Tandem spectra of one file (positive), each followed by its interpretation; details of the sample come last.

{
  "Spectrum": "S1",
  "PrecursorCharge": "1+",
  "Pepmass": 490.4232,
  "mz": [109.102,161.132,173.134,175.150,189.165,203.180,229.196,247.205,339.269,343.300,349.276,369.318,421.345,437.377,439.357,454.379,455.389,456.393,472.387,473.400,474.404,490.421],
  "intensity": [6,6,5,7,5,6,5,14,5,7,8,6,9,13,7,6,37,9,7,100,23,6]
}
C31H56NO3+; most likely C31H52O3 as [M+NH4]+. No structure assigned. RT 11.9 min.
Peaks:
m/z 109.102 C8H13+
m/z 173.134 C13H17+
m/z 189.165 C14H21+
m/z 203.180 C15H23+
m/z 229.196 C17H25+
m/z 247.205 C17H27O+
m/z 343.300 C24H39O+ (C7H17NO2 lost)
m/z 349.276 C22H37O3+ (C9H19N lost)
m/z 437.377 C31H49O+ (2 H2O + NH3 lost)
m/z 455.389 C31H51O2+ (H2O + NH3 lost)
m/z 473.400 C31H53O3+ (NH3 lost)
m/z 490.421 C31H56NO3+ (precursor)

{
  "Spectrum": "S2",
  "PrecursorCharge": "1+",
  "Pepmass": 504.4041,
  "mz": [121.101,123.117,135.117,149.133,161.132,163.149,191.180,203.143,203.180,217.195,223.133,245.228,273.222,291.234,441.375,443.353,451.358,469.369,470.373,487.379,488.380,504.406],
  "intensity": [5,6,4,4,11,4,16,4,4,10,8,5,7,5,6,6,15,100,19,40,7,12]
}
C31H54NO4+; most likely C31H50O4 as [M+NH4]+. No structure assigned. RT 12.0 min.
Peaks:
m/z 191.180 C14H23+
m/z 203.143 C14H19O+
m/z 203.180 C15H23+
m/z 217.195 C16H25+
m/z 223.133 C13H19O3+
m/z 245.228 C18H29+
m/z 273.222 C19H29O+
m/z 291.234 C19H31O2+
m/z 441.375 C30H49O2+ (CH5NO2 lost)
m/z 443.353 C29H47O3+ (C2H7NO lost)
m/z 451.358 C31H47O2+ (2 H2O + NH3 lost)
m/z 469.369 C31H49O3+ (H2O + NH3 lost)
m/z 487.379 C31H51O4+ (NH3 lost)
m/z 504.406 C31H54NO4+ (precursor)

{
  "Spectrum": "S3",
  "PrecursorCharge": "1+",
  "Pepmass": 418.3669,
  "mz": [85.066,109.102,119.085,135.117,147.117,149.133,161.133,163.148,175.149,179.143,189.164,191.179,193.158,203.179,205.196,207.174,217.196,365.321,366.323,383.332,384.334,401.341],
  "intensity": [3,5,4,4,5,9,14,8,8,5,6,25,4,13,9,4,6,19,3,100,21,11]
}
The ion is C27H48NO2+. RT 12.0 min.
Peaks:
m/z 109.102 C8H13+
m/z 119.085 C9H11+
m/z 179.143 C12H19O+
m/z 189.164 C14H21+
m/z 191.179 C14H23+
m/z 203.179 C15H23+
m/z 205.196 C15H25+
m/z 207.174 C14H23O+
m/z 217.196 C16H25+
m/z 365.321 C27H41+ (2 H2O + NH3 lost)
m/z 383.332 C27H43O+ (H2O + NH3 lost)
m/z 401.341 C27H45O2+ (NH3 lost)

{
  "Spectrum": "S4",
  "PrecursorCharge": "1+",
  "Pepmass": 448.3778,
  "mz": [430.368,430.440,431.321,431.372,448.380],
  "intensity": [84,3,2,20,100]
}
The ion is C28H50NO3+. RT 12.0 min.
Peaks:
m/z 430.368 C28H48NO2+ (H2O lost)
m/z 448.380 C28H50NO3+ (precursor)

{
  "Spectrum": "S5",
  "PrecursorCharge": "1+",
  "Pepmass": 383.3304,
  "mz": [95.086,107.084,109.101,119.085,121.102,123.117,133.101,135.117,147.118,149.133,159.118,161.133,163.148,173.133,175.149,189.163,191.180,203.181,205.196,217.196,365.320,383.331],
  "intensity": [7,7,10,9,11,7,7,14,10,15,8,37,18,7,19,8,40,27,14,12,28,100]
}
The ion is C27H43O+. RT 12.0 min.
Peaks:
m/z 95.086 C7H11+
m/z 107.084 C8H11+
m/z 109.101 C8H13+
m/z 119.085 C9H11+
m/z 173.133 C13H17+
m/z 189.163 C14H21+ (C13H22O lost)
m/z 191.180 C14H23+ (C13H20O lost)
m/z 203.181 C15H23+ (C12H20O lost)
m/z 205.196 C15H25+ (C12H18O lost)
m/z 217.196 C16H25+ (C11H18O lost)
m/z 365.320 C27H41+ (H2O lost)
m/z 383.331 C27H43O+ (precursor)

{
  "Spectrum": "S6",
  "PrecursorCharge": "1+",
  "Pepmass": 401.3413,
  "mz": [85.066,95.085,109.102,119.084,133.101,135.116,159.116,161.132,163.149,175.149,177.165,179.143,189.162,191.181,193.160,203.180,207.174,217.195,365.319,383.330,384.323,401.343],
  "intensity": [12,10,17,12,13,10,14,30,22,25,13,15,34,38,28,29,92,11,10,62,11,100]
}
The ion is C27H45O2+. RT 12.1 min.
Peaks:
m/z 85.066 C5H9O+
m/z 95.085 C7H11+
m/z 109.102 C8H13+
m/z 119.084 C9H11+
m/z 177.165 C13H21+
m/z 179.143 C12H19O+
m/z 189.162 C14H21+
m/z 191.181 C14H23+
m/z 193.160 C13H21O+
m/z 203.180 C15H23+ (C12H22O2 lost)
m/z 207.174 C14H23O+ (C13H22O lost)
m/z 217.195 C16H25+ (C11H20O2 lost)
m/z 365.319 C27H41+ (2 H2O lost)
m/z 383.330 C27H43O+ (H2O lost)
m/z 401.343 C27H45O2+ (precursor)

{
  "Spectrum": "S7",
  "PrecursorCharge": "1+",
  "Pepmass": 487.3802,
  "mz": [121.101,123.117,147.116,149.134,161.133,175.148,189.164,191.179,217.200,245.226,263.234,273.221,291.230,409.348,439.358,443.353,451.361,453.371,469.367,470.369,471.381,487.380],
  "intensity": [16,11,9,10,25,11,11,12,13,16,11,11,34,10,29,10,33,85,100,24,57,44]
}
The ion is C31H51O4+. RT 12.1 min.
Peaks:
m/z 189.164 C14H21+
m/z 191.179 C14H23+
m/z 245.226 C18H29+
m/z 263.234 C18H31O+
m/z 273.221 C19H29O+
m/z 291.230 C19H31O2+ (C12H20O2 lost)
m/z 409.348 C29H45O+ (C2H6O3 lost)
m/z 439.358 C30H47O2+ (CH4O2 lost)
m/z 443.353 C29H47O3+ (C2H4O lost)
m/z 451.361 C31H47O2+ (2 H2O lost)
m/z 469.367 C31H49O3+ (H2O lost)
m/z 487.380 C31H51O4+ (precursor)

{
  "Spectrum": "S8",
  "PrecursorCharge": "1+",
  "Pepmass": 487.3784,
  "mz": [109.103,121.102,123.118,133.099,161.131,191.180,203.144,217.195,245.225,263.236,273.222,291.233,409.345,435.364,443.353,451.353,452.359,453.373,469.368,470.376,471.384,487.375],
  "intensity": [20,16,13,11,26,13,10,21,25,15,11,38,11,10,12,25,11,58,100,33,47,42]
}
The ion is C31H51O4+. RT 12.1 min.
Peaks:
m/z 191.180 C14H23+
m/z 203.144 C14H19O+
m/z 217.195 C16H25+
m/z 245.225 C18H29+
m/z 263.236 C18H31O+
m/z 273.222 C19H29O+
m/z 291.233 C19H31O2+ (C12H20O2 lost)
m/z 409.345 C29H45O+ (C2H6O3 lost)
m/z 443.353 C29H47O3+ (C2H4O lost)
m/z 451.353 C31H47O2+ (2 H2O lost)
m/z 469.368 C31H49O3+ (H2O lost)
m/z 487.375 C31H51O4+ (precursor)

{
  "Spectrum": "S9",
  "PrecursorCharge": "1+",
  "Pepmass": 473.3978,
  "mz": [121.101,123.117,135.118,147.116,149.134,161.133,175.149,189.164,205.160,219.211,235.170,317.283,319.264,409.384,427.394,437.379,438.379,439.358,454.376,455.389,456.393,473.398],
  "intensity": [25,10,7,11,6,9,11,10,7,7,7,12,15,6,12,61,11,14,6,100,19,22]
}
C31H53O3+; most likely C31H52O3 as [M+H]+. No structure assigned. RT 12.1 min.
Peaks:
m/z 189.164 C14H21+
m/z 205.160 C14H21O+
m/z 219.211 C16H27+
m/z 235.170 C15H23O2+
m/z 317.283 C22H37O+ (C9H16O2 lost)
m/z 319.264 C21H35O2+ (C10H18O lost)
m/z 409.384 C30H49+ (CH2O2 + H2O lost)
m/z 427.394 C30H51O+ (CH2O2 lost)
m/z 437.379 C31H49O+ (2 H2O lost)
m/z 439.358 C30H47O2+ (CH6O lost)
m/z 455.389 C31H51O2+ (H2O lost)
m/z 473.398 C31H53O3+ (precursor)

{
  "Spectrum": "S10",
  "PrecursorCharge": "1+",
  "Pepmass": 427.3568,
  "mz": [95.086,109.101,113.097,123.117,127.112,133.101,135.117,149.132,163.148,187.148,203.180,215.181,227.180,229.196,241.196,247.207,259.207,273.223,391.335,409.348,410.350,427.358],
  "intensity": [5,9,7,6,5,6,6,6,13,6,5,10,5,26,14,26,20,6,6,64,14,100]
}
The ion is C29H47O2+. RT 12.1 min.
Peaks:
m/z 95.086 C7H11+
m/z 109.101 C8H13+
m/z 113.097 C7H13O+
m/z 127.112 C8H15O+
m/z 187.148 C14H19+
m/z 203.180 C15H23+
m/z 215.181 C16H23+
m/z 227.180 C17H23+
m/z 229.196 C17H25+ (C12H22O2 lost)
m/z 241.196 C18H25+ (C11H22O2 lost)
m/z 247.207 C17H27O+ (C12H20O lost)
m/z 259.207 C18H27O+ (C11H20O lost)
m/z 273.223 C19H29O+ (C10H18O lost)
m/z 391.335 C29H43+ (2 H2O lost)
m/z 409.348 C29H45O+ (H2O lost)
m/z 427.358 C29H47O2+ (precursor)

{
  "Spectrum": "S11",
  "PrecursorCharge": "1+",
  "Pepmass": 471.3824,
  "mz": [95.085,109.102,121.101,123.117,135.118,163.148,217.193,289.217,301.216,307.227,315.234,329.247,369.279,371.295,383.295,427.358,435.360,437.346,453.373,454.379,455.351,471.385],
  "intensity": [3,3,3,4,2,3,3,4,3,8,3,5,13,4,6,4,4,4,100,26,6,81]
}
The ion is C31H51O3+. RT 12.2 min.
Peaks:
m/z 307.227 C19H31O3+ (C12H20 lost)
m/z 329.247 C22H33O2+ (C9H18O lost)
m/z 369.279 C25H37O2+ (C6H14O lost)
m/z 383.295 C26H39O2+ (C5H12O lost)
m/z 453.373 C31H49O2+ (H2O lost)
m/z 455.351 C30H47O3+ (CH4 lost)
m/z 471.385 C31H51O3+ (precursor)

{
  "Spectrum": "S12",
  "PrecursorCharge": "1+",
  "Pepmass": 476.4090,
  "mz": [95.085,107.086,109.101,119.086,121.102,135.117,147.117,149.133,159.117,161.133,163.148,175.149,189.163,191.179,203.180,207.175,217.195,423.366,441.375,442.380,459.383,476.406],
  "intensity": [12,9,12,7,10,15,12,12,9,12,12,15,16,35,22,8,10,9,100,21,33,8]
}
The ion is C30H54NO3+. RT 12.2 min.
Peaks:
m/z 95.085 C7H11+
m/z 107.086 C8H11+
m/z 109.101 C8H13+
m/z 119.086 C9H11+
m/z 189.163 C14H21+
m/z 191.179 C14H23+
m/z 203.180 C15H23+
m/z 207.175 C14H23O+
m/z 217.195 C16H25+
m/z 423.366 C30H47O+ (2 H2O + NH3 lost)
m/z 441.375 C30H49O2+ (H2O + NH3 lost)
m/z 459.383 C30H51O3+ (NH3 lost)
m/z 476.406 C30H54NO3+ (precursor)

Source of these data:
Source given for the study: eudicotyledons
Mass spectrometer: Maxis II q-TOF
Preparation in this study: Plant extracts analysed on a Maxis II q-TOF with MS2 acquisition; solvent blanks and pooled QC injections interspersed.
Study: Various plant parts
